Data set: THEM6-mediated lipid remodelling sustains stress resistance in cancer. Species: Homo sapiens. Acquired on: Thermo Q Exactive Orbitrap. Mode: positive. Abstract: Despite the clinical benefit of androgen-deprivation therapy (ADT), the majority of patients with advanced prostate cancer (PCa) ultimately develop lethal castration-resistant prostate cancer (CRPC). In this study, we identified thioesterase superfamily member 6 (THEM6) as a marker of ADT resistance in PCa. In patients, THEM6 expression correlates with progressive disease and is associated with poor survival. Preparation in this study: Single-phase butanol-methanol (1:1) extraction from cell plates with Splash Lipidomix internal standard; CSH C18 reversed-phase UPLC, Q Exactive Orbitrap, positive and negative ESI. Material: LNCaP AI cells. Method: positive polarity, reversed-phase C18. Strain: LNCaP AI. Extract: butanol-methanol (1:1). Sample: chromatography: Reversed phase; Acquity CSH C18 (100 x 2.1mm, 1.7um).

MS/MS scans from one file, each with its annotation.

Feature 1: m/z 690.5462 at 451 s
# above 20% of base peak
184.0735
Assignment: [M+H]+ of PC O-30:1, C38H76NO7P (rule-based lipid annotation).
Peak formulas, by exact mass: m/z 184.0735 C5H15NO4P+

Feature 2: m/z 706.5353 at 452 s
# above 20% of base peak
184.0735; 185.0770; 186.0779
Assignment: Ion C38H77NO8P+, likely [M+H]+ of C38H76NO8P; structure open. Likely class: Glycerophospholipids. Estimated probability 0.95.
Peak formulas, by exact mass: m/z 184.0735 C5H15NO4P+

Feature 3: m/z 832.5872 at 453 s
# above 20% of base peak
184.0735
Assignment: phosphatidylcholine; PC 40:7; C48H82NO8P; [M+H]+.
Peak formulas, by exact mass: m/z 184.0735 C5H15NO4P+
